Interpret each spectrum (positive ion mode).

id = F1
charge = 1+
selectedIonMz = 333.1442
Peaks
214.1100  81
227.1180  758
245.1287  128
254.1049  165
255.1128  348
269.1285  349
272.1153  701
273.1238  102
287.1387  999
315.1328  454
Ion formula C17H21N2O5+; adduct and structure open. Confidence 0.99. tR 321 s.
Assigned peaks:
287.1387 C16H19N2O3+ loss of CH2O2
273.1238 C15H17N2O3+ loss of C2H4O2
272.1153 C15H16N2O3+•
269.1285 C16H17N2O2+ loss of CH2O2 + H2O
255.1128 C15H15N2O2+ loss of C2H6O3
254.1049 C15H14N2O2+•
245.1287 C14H17N2O2+ loss of C3H4O3
227.1180 C14H15N2O+

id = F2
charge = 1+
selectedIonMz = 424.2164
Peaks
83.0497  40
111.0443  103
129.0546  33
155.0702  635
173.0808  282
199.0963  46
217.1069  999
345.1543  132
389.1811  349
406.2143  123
C18H34NO10+; most likely C18H30O10 as [M+NH4]+. No structure assigned. Class: Carboxylic acids and derivatives. Confidence 0.96. tR 344 s.
Assigned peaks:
389.1811 C18H29O9+ loss of H2O + NH3
345.1543 C16H25O8+ loss of C2H9NO2
217.1069 C10H17O5+
199.0963 C10H15O4+
173.0808 C8H13O4+
155.0702 C8H11O3+
111.0443 C6H7O2+
83.0497 C5H7O+
Ranked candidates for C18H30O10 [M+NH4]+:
O=C(O)CCCCC(=O)OCCOCCOCCOC(=O)CCCCC(=O)O: 30%
O=C(CCCCC(=O)OCCOC(=O)CCCCC(=O)OCCO)OCCO: 5%
O=C(O)CCCCC(=O)OCCOCCOC(=O)CCCCC(=O)OCCO (in silico): 3%
other: 62%

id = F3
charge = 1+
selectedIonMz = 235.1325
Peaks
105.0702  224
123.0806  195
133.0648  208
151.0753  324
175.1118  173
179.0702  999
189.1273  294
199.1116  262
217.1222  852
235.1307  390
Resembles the [M+H]+ spectrum of Alloalantolactone (C=C1C(=O)OC2CC3(C)CCCC(C)=C3CC12, m/z 233.1536); the precursor differs by +O -CH2. Formula C14H18O3, [M+H]+. The link is tentative. tR 339 s.
Assigned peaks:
235.1307 C14H19O3+ precursor
217.1222 C14H17O2+ loss of H2O
199.1116 C14H15O+ loss of 2 H2O
189.1273 C13H17O+ loss of CH2O2
179.0702 C10H11O3+ loss of C4H8
151.0753 C9H11O2+ loss of C5H8O
133.0648 C9H9O+
123.0806 C8H11O+
105.0702 C8H9+

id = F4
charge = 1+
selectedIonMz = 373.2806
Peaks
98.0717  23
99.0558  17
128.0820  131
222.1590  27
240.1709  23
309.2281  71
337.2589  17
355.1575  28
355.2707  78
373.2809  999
Ion formula probably C18H37N4O4+. Confidence 0.73. tR 314 s.
Assigned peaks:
373.2809 C18H37N4O4+ precursor
355.2707 C18H35N4O3+ loss of H2O
309.2281 C16H29N4O2+ loss of C2H8O2
240.1709 C12H22N3O2+
128.0820 C5H10N3O+
99.0558 C4H7N2O+
98.0717 C4H8N3+

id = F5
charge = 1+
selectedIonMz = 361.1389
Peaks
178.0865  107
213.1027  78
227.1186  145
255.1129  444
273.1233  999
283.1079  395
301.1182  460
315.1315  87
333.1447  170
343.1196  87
C18H21N2O6+; most likely C18H20N2O6 as [M+H]+. No structure assigned. Confidence 0.94. tR 323 s.
Assigned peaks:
333.1447 C17H21N2O5+ loss of CO
301.1182 C16H17N2O4+ loss of C2H4O2
283.1079 C16H15N2O3+ loss of C2H6O3
273.1233 C15H17N2O3+ loss of C3H4O3
255.1129 C15H15N2O2+
227.1186 C14H15N2O+
213.1027 C13H13N2O+
178.0865 C10H12NO2+
Ranked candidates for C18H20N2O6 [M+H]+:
CC1=C(CCC(=O)O)C(=Cc2[nH]c(C=O)c(C)c2CCC(=O)O)NC1=O (in silico): 9%
Cc1c(-c2[nH]c(C=O)c(CCC(=O)O)c2C)[nH]c(C=O)c1CCC(=O)O (in silico): 3%
Cc1c(C=O)[nH]c(-c2[nH]c(C=O)c(C)c2CCC(=O)O)c1CCC(=O)O (in silico): 3%
other: 85%

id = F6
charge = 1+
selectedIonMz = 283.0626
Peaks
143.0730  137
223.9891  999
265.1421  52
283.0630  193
Unknown. tR 325 s.

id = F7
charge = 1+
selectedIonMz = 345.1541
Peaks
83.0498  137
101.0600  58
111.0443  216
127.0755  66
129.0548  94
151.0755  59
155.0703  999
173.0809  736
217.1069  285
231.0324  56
Ion formula C16H25O8+; adduct and structure open. Confidence 0.99. tR 338 s.
Assigned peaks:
217.1069 C10H17O5+
173.0809 C8H13O4+
155.0703 C8H11O3+
151.0755 C9H11O2+
129.0548 C6H9O3+
127.0755 C7H11O2+
111.0443 C6H7O2+
101.0600 C5H9O2+
83.0498 C5H7O+

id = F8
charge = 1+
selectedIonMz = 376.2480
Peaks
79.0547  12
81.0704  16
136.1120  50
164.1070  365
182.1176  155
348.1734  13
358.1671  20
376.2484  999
Ion formula C22H34NO4+; adduct and structure open. Confidence 0.99. tR 317 s.
Assigned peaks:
376.2484 C22H34NO4+ precursor
182.1176 C10H16NO2+
164.1070 C10H14NO+
136.1120 C9H14N+
81.0704 C6H9+

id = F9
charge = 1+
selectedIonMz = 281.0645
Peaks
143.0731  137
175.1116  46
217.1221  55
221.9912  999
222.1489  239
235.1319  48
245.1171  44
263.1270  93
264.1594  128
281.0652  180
Ion formula C13H18BrN2+; adduct and structure open. Confidence 0.93. tR 326 s.
Assigned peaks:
281.0652 C13H18BrN2+ precursor
221.9912 C10H9BrN+ loss of C3H9N
143.0731 C10H9N+•

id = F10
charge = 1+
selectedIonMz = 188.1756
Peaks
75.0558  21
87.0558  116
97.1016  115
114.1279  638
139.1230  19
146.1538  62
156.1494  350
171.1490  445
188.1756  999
C9H22N3O+; most likely C9H21N3O as [M+H]+. No structure assigned. Confidence 0.99. tR 314 s.
Assigned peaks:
188.1756 C9H22N3O+ precursor
171.1490 C9H19N2O+ loss of NH3
156.1494 C8H18N3+ loss of CH4O
146.1538 C8H20NO+ loss of CH2N2
114.1279 C7H16N+ loss of C2H6N2O
97.1016 C7H13+ loss of C2H9N3O
87.0558 C3H7N2O+

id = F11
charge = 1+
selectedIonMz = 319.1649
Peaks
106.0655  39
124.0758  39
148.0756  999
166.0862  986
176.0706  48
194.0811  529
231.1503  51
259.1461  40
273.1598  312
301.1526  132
C17H23N2O4+; most likely C17H22N2O4 as [M+H]+. No structure assigned. Confidence 0.93. tR 342 s.
Assigned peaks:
273.1598 C16H21N2O2+ loss of CH2O2
231.1503 C14H19N2O+ loss of C3H4O3
194.0811 C10H12NO3+
176.0706 C10H10NO2+
166.0862 C9H12NO2+
148.0756 C9H10NO+

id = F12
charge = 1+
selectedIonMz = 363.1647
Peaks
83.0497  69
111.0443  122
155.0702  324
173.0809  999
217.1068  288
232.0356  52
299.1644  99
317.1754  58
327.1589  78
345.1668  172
C16H27O9+; most likely C16H26O9 as [M+H]+. No structure assigned. Class: Carboxylic acids and derivatives. This ion alone may not settle the call. Confidence 0.93. tR 339 s.
Assigned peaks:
217.1068 C10H17O5+
173.0809 C8H13O4+
155.0702 C8H11O3+
111.0443 C6H7O2+
83.0497 C5H7O+

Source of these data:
Source given for the study: environmental samples
Mass spectrometer: Q Exactive
Study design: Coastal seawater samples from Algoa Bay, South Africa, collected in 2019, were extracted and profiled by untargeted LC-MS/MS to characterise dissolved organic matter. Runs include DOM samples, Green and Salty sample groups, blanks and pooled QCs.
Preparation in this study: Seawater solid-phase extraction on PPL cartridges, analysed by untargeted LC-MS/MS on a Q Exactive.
Extract: PPL solid-phase extraction
Material: coastal sea water DOM
Project: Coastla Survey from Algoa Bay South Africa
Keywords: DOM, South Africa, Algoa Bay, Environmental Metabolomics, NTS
